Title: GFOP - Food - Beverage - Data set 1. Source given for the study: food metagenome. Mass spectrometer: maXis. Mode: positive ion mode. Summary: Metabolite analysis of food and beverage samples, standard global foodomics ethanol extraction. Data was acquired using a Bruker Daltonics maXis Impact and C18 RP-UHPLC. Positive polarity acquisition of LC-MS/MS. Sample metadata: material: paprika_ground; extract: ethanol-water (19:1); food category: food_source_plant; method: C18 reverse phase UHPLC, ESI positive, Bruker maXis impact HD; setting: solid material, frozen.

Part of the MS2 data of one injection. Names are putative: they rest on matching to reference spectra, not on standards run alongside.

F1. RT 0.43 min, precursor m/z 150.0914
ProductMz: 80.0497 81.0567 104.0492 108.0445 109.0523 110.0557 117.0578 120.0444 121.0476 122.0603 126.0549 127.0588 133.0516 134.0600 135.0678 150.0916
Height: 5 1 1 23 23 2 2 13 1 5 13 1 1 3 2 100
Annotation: Composition C9H12NO+; not identified further.

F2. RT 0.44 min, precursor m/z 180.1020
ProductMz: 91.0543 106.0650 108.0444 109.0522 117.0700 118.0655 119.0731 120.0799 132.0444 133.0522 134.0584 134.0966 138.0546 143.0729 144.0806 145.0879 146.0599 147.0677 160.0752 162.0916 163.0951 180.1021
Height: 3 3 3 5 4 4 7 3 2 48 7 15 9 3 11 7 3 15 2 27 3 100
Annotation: Composition C10H14NO2+; not identified further.

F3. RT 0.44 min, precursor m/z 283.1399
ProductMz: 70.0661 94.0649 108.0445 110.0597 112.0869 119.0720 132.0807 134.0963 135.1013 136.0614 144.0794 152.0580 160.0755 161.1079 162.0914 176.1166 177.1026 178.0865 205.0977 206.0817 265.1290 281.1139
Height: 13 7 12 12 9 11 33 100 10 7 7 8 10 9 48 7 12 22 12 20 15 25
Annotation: C12H19N4O4+; most likely C12H18N4O4 as [M+H]+. No structure assigned. Class: Carboxylic acids and derivatives.

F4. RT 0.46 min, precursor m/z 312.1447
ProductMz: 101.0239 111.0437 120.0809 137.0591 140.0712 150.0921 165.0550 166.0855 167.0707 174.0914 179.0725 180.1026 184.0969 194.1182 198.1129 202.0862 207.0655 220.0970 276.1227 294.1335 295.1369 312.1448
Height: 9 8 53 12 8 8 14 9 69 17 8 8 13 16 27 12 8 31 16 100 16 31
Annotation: C15H22NO6+; most likely C15H21NO6 as [M+H]+. No structure assigned.

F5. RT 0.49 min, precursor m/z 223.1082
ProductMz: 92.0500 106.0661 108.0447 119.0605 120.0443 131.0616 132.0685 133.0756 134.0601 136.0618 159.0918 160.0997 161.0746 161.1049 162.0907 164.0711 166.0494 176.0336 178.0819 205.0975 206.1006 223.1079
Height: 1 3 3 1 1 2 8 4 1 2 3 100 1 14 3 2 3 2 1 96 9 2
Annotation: Composition C11H15N2O3+; not identified further.

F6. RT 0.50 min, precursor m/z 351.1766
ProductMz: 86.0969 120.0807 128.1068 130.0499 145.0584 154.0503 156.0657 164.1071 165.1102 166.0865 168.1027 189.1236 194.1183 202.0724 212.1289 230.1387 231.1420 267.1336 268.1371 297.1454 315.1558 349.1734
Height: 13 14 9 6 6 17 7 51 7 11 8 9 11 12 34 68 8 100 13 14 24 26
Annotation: C14H27N2O8+; most likely C14H26N2O8 as [M+H]+. No structure assigned. Class: Carboxylic acids and derivatives.
Ranked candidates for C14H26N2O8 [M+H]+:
  CC(C)CC(NCC(=O)C(O)C(O)C(O)CO)C(=O)NCC(=O)O (in silico) 0.10
  CCC(C)C(NCC(=O)C(O)C(O)C(O)CO)C(=O)NCC(=O)O (in silico) 0.04
  not listed 0.86

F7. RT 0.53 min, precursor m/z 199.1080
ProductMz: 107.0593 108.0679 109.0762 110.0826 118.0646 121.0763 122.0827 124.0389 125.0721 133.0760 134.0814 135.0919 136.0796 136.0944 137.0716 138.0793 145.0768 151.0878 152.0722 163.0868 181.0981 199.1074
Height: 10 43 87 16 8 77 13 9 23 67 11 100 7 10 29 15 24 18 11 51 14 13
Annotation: C9H15N2O3+; most likely C9H14N2O3 as [M+H]+. No structure assigned. Class: Diazines.
Ranked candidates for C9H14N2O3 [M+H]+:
  2-Methyl-3-(2',3',4'-trihydroxybutyl)pyrazine, Cc1nccnc1CC(O)C(O)CO 0.36
  4-(6-methylpyrazin-2-yl)butane-1,2,3-triol, Cc1cncc(CC(O)C(O)CO)n1 0.17
  not listed 0.47

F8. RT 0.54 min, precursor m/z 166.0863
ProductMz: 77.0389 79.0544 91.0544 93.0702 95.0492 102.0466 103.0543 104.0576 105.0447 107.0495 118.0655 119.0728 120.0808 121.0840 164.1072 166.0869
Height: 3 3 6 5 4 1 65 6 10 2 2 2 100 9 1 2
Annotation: Putatively Phenylalanine (C9H11NO2, [M+H]+): NC(Cc1ccccc1)C(=O)O Stereochemistry is not determined. Belongs to Organic acids and derivatives / Carboxylic acids and derivatives.

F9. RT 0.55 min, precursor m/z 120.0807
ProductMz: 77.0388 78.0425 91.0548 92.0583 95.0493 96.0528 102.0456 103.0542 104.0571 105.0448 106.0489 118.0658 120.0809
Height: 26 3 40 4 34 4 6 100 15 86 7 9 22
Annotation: Composition C8H10N+; not identified further.

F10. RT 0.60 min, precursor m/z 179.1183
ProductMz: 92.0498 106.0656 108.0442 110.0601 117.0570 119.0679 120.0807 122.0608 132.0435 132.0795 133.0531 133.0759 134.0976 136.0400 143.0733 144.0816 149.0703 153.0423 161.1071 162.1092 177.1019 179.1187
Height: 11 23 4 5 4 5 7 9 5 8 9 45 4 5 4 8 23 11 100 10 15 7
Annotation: Composition C10H15N2O+; not identified further. Class: Pyridines and derivatives.

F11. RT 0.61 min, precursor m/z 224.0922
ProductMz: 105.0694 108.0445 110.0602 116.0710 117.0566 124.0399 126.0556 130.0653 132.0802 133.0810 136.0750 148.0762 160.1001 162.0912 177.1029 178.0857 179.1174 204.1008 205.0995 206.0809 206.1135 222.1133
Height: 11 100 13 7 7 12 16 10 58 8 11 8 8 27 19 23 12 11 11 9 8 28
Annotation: Composition C11H14NO4+; not identified further.
Ranked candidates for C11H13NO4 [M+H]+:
  CCC1(O)CC(=O)OCc2c1cc[nH]c2=O 0.19
  not listed 0.81

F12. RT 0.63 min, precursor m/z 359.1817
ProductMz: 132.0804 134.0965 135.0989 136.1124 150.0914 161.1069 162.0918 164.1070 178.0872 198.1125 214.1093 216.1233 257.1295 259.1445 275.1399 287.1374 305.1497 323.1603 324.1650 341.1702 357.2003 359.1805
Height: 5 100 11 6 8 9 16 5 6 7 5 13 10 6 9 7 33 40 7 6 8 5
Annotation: C16H27N2O7+; most likely C16H26N2O7 as [M+H]+. No structure assigned.
Ranked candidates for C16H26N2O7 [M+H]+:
  O=Cc1ccc(CO)n1CCCCNCC(=O)C(O)C(O)C(O)CO (in silico) 0.15
  not listed 0.85

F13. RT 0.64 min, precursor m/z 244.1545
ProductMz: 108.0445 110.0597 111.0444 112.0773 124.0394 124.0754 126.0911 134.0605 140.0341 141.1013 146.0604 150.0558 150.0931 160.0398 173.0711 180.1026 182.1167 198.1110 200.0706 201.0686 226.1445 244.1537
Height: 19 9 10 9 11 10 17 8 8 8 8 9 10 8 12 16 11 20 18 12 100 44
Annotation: Composition C12H22NO4+; not identified further.

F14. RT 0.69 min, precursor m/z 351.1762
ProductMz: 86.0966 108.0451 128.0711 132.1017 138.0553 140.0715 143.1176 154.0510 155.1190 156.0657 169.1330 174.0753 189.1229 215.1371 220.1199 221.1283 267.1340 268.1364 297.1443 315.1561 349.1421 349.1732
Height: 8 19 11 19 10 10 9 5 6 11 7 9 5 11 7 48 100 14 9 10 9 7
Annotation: C14H27N2O8+; most likely C14H26N2O8 as [M+H]+. No structure assigned. Class: Carboxylic acids and derivatives.
Ranked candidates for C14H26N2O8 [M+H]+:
  CC(C)CC(NC(=O)CNCC(=O)C(O)C(O)C(O)CO)C(=O)O (in silico) 0.08
  CCC(C)C(NC(=O)CNCC(=O)C(O)C(O)C(O)CO)C(=O)O (in silico) 0.06
  not listed 0.86

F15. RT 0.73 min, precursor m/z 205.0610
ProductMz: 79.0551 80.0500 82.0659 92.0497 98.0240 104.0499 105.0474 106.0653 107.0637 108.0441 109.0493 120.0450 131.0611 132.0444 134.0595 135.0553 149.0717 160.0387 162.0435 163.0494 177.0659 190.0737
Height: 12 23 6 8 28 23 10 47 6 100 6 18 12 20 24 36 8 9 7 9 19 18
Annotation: Composition C10H9N2O3+; not identified further.

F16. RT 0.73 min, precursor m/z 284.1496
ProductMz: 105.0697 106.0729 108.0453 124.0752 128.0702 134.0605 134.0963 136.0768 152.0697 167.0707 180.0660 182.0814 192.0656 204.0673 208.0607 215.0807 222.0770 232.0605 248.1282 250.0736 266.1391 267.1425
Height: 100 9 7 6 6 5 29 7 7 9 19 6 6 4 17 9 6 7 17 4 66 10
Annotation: C14H22NO5+; most likely C14H21NO5 as [M+H]+. No structure assigned.

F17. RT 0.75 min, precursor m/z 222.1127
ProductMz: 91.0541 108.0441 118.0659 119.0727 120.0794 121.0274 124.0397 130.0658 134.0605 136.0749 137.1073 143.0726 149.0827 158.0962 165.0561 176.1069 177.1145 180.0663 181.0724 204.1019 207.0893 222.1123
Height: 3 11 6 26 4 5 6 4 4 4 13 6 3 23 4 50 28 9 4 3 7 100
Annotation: C12H16NO3+; most likely C12H15NO3 as [M+H]+. No structure assigned.

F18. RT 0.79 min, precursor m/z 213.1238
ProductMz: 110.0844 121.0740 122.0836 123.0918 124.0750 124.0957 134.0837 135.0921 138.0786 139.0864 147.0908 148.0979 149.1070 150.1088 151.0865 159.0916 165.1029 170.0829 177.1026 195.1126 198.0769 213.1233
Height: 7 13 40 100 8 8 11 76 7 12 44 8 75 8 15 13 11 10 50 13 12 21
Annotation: C10H17N2O3+; most likely C10H16N2O3 as [M+H]+. No structure assigned. Class: Diazines.
Ranked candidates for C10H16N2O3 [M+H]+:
  4-(5,6-dimethylpyrazin-2-yl)butane-1,2,3-triol, Cc1ncc(CC(O)C(O)CO)nc1C 0.13
  Cc1cnc(C)c(CC(O)C(O)CO)n1 (in silico) 0.06
  Cc1cnc(CC(O)C(O)CO)c(C)n1 (in silico) 0.03
  not listed 0.78

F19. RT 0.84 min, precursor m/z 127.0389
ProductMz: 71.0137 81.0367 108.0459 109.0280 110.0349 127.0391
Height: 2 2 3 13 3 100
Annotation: Composition C6H7O3+; not identified further.

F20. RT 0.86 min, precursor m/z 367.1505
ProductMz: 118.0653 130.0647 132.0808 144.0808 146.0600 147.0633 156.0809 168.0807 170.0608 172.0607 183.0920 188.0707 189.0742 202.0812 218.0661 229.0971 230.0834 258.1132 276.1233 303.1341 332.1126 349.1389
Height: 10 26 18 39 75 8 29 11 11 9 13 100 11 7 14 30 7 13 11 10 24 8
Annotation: [M+H]+, C17H22N2O7, c1cccc2c(CC(N)C(=O)O)cn(C3OC(CO)C(O)C(O)C3O)c12, 1-beta-D-Glucopyranosyl-L-tryptophan [level 2]. (Nucleosides, nucleotides, and analogues > Nucleoside and nucleotide analogues)

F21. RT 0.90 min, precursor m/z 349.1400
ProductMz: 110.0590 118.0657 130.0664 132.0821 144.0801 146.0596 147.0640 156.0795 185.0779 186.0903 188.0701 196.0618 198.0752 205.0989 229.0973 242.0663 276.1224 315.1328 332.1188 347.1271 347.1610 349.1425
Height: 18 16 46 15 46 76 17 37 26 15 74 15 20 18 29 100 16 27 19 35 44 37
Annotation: Composition C17H21N2O6+; not identified further.
Ranked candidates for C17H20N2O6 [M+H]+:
  CC(=O)OC(C)C(NC(Cc1c[nH]c2ccccc12)C(=O)O)C(=O)O 0.15
  not listed 0.85

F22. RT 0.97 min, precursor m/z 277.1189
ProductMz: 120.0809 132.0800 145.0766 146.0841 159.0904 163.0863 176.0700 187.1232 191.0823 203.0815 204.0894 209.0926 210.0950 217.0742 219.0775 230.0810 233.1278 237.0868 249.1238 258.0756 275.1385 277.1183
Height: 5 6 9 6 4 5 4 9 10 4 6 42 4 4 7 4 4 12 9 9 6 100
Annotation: Best ion formula, uncertain: C14H17N2O4+.

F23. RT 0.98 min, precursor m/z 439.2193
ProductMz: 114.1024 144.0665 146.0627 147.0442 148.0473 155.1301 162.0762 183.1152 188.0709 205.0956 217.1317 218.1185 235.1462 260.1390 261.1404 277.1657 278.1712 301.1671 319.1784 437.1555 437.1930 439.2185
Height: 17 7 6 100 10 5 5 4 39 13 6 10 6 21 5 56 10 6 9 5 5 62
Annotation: C20H31N4O7+; most likely C20H30N4O7 as [M+H]+. No structure assigned.
Ranked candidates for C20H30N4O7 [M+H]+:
  N=C(N)NCCCCNC(=O)C=Cc1ccc(OC2OC(CO)C(O)C(O)C2O)cc1 (in silico) 0.18
  N=C(N)NCCCCNC(=O)C=Cc1ccccc1OC1OC(CO)C(O)C(O)C1O (in silico) 0.03
  not listed 0.79

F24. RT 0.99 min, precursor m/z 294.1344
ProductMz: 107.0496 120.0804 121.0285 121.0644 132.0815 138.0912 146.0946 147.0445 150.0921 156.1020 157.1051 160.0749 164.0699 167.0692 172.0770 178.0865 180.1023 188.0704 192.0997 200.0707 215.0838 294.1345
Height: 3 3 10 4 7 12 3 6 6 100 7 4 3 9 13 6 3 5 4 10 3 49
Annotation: C15H20NO5+; most likely C15H19NO5 as [M+H]+. No structure assigned. Class: Benzene and substituted derivatives.

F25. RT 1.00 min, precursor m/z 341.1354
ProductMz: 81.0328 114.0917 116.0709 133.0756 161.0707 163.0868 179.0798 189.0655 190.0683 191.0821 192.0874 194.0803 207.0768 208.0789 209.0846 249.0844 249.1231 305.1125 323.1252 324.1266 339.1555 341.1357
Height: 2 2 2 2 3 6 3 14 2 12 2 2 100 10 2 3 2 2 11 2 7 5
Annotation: C15H21N2O7+; most likely C15H20N2O7 as [M+H]+. No structure assigned. Class: Diazanaphthalenes.
Ranked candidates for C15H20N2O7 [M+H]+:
  Cc1cc2[nH]c(=O)c(=O)n(CC(O)C(O)C(O)CO)c2cc1CO (in silico) 0.14
  Cc1cc2c(cc1CO)[nH]c(=O)c(=O)n2CC(O)C(O)C(O)CO (in silico) 0.03
  not listed 0.83
